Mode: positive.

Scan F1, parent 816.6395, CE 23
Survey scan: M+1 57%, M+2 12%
strong (>30%): 89.060 [C4H9O2+] 133.086 [C6H13O3+] 177.112 [C8H17O4+] 816.645 [precursor]
medium (5-30%): 87.044 [C4H7O2+] 97.101 [C7H13+] 111.117 [C8H15+] 117.091 [C6H13O2+] 131.070 [C6H11O3+] 161.117 [C8H17O3+] 175.097 [C8H15O4+] 184.073 [C9H12O4+•] 202.089 221.139 [C10H21O5+] 265.164 [C12H25O6+] 341.341 [C22H45O2+] 385.367 [C24H49O3+] 547.332 [C24H51O13+] 799.611 [C42H87O13+ loss of NH3]
weak (<5%): 125.133 [C9H17+] 297.315 [C20H41O+] 429.277
Likely formula C42H86O13 ([M+NH4]+, ion C42H90NO13+). Observed at 5.7 min.
Structure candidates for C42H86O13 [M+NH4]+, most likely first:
  30% CCCCCCCCCCCCCCCCCCOCCOCCOCCOCCOCCOCCOCCOCCOCCOCCOCCOCCO
  70% not listed

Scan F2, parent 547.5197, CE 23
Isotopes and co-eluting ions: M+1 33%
strong (>30%): 210.185 [C13H24NO+] 227.212 [C13H27N2O+] 547.520 [precursor]
medium (5-30%): 530.492 [C35H64NO2+ loss of NH3]
The ion is best explained as C35H67N2O2+. Observed at 6.2 min.

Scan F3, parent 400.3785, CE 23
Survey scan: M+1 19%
strong (>30%): 311.294 [C20H39O2+ loss of C4H11NO] 400.378 [precursor]
weak (<5%): 135.044 163.168 228.958 228.970
Ion formula C24H50NO3+; adduct and structure open. Observed at 4.8 min.

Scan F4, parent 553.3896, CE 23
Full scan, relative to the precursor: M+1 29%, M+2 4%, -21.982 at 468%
strong (>30%): 313.181 [C15H30NaO3S+] 553.389 [precursor]
weak (<5%): 263.198 [C15H28NaO2+]
Likely formula C30H58O5S ([M+Na]+, ion C30H58NaO5S+). Another ion of the same compound would help confirm this. Observed at 6.7 min.

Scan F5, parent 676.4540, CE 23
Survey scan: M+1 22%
strong (>30%): 184.073 [C5H15NO4P+] 676.455 [precursor]
Ion formula C35H67NO9P+; adduct and structure open. Likely class: Glycerophospholipids. Observed at 5.2 min.

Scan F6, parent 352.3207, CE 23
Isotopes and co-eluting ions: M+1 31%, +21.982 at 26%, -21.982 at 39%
strong (>30%): 335.294 [C22H39O2+ loss of NH3] 352.321 [precursor]
medium (5-30%): 228.860 317.285 [C22H37O+ loss of H2O + NH3]
Ion formula C22H42NO2+; adduct and structure open. Observed at 4.7 min.

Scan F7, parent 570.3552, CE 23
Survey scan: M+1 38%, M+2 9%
strong (>30%): 184.073 [C5H15NO4P+]
medium (5-30%): 89.060 133.086 371.228 570.357 [precursor]
weak (<5%): 553.433
lysophosphatidylcholine; LPC 22:5; C30H52NO7P; [M+H]+. Observed at 4.5 min.

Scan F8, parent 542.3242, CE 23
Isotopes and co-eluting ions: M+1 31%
strong (>30%): 184.073 [C5H15NO4P+]
medium (5-30%): 542.323 [precursor]
Level 3: LPC 20:5 | C28H48NO7P | [M+H]+. Observed at 3.7 min.

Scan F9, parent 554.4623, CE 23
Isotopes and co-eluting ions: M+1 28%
strong (>30%): 89.060 133.086 177.112 228.966 327.201 [C14H31O8+] 537.435 [C29H61O8+ loss of NH3]
medium (5-30%): 133.080 155.857 202.089 208.990 221.138 227.138 299.294 [C19H39O2+] 535.016
Likely formula C29H60O8 ([M+NH4]+, ion C29H64NO8+). Likely class: Organooxygen compounds. Observed at 5.3 min.
Structure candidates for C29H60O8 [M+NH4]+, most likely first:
  51% CCCCCCCCCCCCCCCOCCOCCOCCOCCOCCOCCOCCO
  5% CC(C)CCCC(C)CCCC(C)CCOCCOCCOCCOCCOCCOCCOCCO
  44% not listed

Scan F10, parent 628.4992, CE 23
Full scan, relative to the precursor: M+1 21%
strong (>30%): 89.060 [C4H9O2+] 133.086 [C6H13O3+] 177.112 [C8H17O4+] 611.471 [C32H67O10+ loss of NH3]
medium (5-30%): 71.086 [C5H11+] 87.044 [C4H7O2+] 176.887 329.304 [C20H41O3+] 397.327 415.255 [C18H39O10+] 504.477 576.715 628.495 [precursor]
Likely formula C32H66O10 ([M+NH4]+, ion C32H70NO10+). Observed at 4.9 min.
Structure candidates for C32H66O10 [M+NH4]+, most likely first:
  50% CCCCCCCCCCCCCCOCCOCCOCCOCCOCCOCCOCCOCCOCCO
  50% not listed

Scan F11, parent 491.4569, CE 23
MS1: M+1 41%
strong (>30%): 154.123 [C9H16NO+] 171.149 [C9H19N2O+] 491.456 [precursor]
medium (5-30%): 228.972 474.430 [C31H56NO2+ loss of NH3]
Ion formula C31H59N2O2+; adduct and structure open. Observed at 5.9 min.

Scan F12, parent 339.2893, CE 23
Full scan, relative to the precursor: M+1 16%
strong (>30%): 339.289 [precursor]
weak (<5%): 57.034 [C3H5O+] 57.070 [C4H9+] 67.054 [C5H7+] 69.070 [C5H9+] 71.086 [C5H11+] 81.070 [C6H9+] 83.086 [C6H11+] 95.085 [C7H11+] 97.101 [C7H13+] 109.101 [C8H13+] 111.117 [C8H15+] 121.101 [C9H13+] 123.117 [C9H15+] 135.117 [C10H15+] 157.099 228.970 247.242 [C18H31+ loss of C3H8O3] 265.253 [C18H33O+ loss of C3H6O2] 273.712 304.307 322.319
Likely formula C21H40O4 ([M+H-H2O]+, ion C21H39O3+). Observed at 6.4 min.

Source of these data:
Source: Homo sapiens
Instrument: Thermo Orbitrap Exploris 240
Run details: strain: HFF-hTERT fibroblasts; treatment: HCMV infection (TB40/E-GFP); time: 24 hours post infection; material: cultured fibroblast cells; chromatography: Reversed phase; Phenomenex Kinetex C18 (100 x 2.1mm,2.6um)
Study: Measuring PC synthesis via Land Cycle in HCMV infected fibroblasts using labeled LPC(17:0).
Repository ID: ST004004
